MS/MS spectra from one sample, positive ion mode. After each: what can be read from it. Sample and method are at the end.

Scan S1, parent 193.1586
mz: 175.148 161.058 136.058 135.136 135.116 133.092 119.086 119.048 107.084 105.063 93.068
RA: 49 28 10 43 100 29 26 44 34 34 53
label: [C13H19+ (H2O lost)] - - - [C10H15+ (C3H6O lost)] - [C9H11+ (C4H10O lost)] - [C8H11+ (C5H10O lost)] - [C7H9+ (C6H12O lost)]
Interpretation: C13H21O+; most likely C13H20O as [M+H]+. No structure assigned. Estimated probability 0.94. Eluted at 259 s.
Possible structures for C13H20O [M+H]+ (probability): beta-ionone, CC(=O)C=CC1=C(C)CCCC1(C)C 0.27; Ionone, CC(=O)C=CC1C(C)=CCCC1(C)C 0.13; 4-(6,6-dimethyl-2-bicyclo[3.1.1]hept-2-enyl)butan-2-one, CC(=O)CCC1=CCC2CC1C2(C)C 0.10; CC(=O)CCC1=C(C)C=CCC1(C)C 0.05; not listed 0.45

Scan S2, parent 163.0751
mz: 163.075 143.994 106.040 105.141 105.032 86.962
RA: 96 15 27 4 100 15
label: [precursor] - - - [C7H5O+ (C3H6O lost)] -
Interpretation: C10H11O2+; most likely C10H10O2 as [M+H]+. No structure assigned. Estimated probability 0.95. Eluted at 369 s.
Possible structures for C10H10O2 [M+H]+ (probability): Benzoylacetone, CC(=O)CC(=O)c1ccccc1 0.41; 1-(7-methoxycyclohepta-1,3,4,6-tetraen-1-yl)ethanone, COC1=CC=C=CC=C1C(C)=O 0.17; Allyl benzoate, C=CCOC(=O)c1ccccc1 0.10; not listed 0.32

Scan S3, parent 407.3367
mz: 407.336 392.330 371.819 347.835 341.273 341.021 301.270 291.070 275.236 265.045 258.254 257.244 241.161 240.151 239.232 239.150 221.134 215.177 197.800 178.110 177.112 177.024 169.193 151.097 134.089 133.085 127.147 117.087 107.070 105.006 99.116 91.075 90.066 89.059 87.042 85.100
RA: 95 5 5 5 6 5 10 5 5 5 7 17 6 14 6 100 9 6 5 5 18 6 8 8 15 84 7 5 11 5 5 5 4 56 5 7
label: [precursor] - - - - - - - - - - - - - - [C10H23O6+ (C12H24 lost)] - - - - - - - [C6H15O4+] - - [C9H19+] - - - [C7H15+] - - - - [C6H13+]
Interpretation: Formula C22H46O6, ion [M+H]+. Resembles Laureth-5 (CCCCCCCCCCCCOCCOCCOCCOCCOCCO) but not peak for peak; possibly an isomer. Chain isomers are possible. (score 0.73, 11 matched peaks). Eluted at 414 s.

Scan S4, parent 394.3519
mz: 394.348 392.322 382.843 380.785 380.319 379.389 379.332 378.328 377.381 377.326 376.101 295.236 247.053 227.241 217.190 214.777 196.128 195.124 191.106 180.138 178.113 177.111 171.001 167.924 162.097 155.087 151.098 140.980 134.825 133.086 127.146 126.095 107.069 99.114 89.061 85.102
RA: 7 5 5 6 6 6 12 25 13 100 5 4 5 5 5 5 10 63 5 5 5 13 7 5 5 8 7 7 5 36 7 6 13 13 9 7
label: [precursor] - - - - - - - - [C21H45O5+ (NH3 lost)] - - - - - - - [C8H19O5+ (C13H29N lost)] - [C11H18NO+] - - - - - - - - - - - - [C4H11O3+] - - [C6H13+]
Interpretation: C21H48NO5+; most likely C21H44O5 as [M+NH4]+. No structure assigned. Estimated probability 0.93. Eluted at 421 s.
Possible structures for C21H44O5 [M+NH4]+ (probability): 2-[2-[2-(2-tridecoxyethoxy)ethoxy]ethoxy]ethanol, CCCCCCCCCCCCCOCCOCCOCCOCCO 0.24; 2-[2-[2-[2-(11-methyldodecoxy)ethoxy]ethoxy]ethoxy]ethanol, CC(C)CCCCCCCCCCOCCOCCOCCOCCO 0.10; CCCCCCCCCC(C)CCOCCOCCOCCOCCO (in silico) 0.03; not listed 0.63

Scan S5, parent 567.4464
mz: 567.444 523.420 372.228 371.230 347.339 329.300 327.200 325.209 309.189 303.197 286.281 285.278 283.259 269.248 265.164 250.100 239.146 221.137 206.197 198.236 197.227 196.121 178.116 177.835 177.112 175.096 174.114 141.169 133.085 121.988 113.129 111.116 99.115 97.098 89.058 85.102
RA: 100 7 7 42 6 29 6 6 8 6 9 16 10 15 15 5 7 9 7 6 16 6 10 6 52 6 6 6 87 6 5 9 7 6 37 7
label: [precursor] [C28H59O8+ (C2H4O lost)] - [C16H35O9+ (C14H28 lost)] - - [C14H31O8+] - [C14H29O7+] [C19H27O3+] - [C18H37O2+] - [C17H33O2+] [C12H25O6+] - - [C10H21O5+] - - [C14H29+] - - - [C8H17O4+] [C8H15O4+] - - [C6H13O3+] - - [C8H15+] - - [C4H9O2+] [C6H13+]
Interpretation: C30H63O9+; most likely C30H62O9 as [M+H]+. No structure assigned. Estimated probability 0.92. Eluted at 453 s.
Possible structures for C30H62O9 [M+H]+ (probability): CCCCCCCCCCCCCCOCCOCCOCCOCCOCCOCCOCCOCCO 0.49; not listed 0.51

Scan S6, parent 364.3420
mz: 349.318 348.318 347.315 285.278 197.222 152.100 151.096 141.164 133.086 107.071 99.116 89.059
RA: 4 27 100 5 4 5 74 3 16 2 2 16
label: - - [C20H43O4+ (NH3 lost)] [C18H37O2+ (C2H9NO2 lost)] - - [C6H15O4+] - - - - -
Interpretation: C20H46NO4+; most likely C20H42O4 as [M+NH4]+. No structure assigned. Class: Organooxygen compounds. Estimated probability 0.97. Eluted at 457 s.
Possible structures for C20H42O4 [M+NH4]+ (probability): 2-[2-(2-tetradecoxyethoxy)ethoxy]ethanol, CCCCCCCCCCCCCCOCCOCCOCCO 0.47; not listed 0.53

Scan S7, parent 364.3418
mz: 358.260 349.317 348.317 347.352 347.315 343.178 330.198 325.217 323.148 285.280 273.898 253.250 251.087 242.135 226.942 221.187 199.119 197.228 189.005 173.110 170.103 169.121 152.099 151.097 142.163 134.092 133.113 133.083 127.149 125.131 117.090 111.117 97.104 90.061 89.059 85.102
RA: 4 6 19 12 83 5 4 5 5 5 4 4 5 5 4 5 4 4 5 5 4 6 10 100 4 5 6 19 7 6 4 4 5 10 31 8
label: - - - - [C20H43O4+ (NH3 lost)] - - - - [C18H37O2+ (C2H9NO2 lost)] - [C17H33O+ (C3H13NO3 lost)] - - - - - - - - - [C10H17O2+ (C10H29NO2 lost)] - [C6H15O4+] - - - - [C9H19+] - [C6H13O2+] [C8H15+] - - - [C6H13+]
Interpretation: C20H46NO4+; most likely C20H42O4 as [M+NH4]+. No structure assigned. Estimated probability 0.93. Eluted at 462 s.
Possible structures for C20H42O4 [M+NH4]+ (probability): 2-[2-(2-tetradecoxyethoxy)ethoxy]ethanol, CCCCCCCCCCCCCCOCCOCCOCCO 0.48; not listed 0.52

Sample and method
Organism: Homo sapiens
Instrument: maXis
Study design: Skin swabs from healthy volunteers were collected weekly over 9 weeks while beauty product use was stopped, then a set of common products was applied, then normal routines resumed. The study asks how personal care products change skin chemistry and how long their ingredients persist.
Material: skin swab, Arm
Clinical group: healthy
Treatment: personal products resumed
Method: C18 positive ESI, maXis Q-TOF
Time: week 8
Dataset: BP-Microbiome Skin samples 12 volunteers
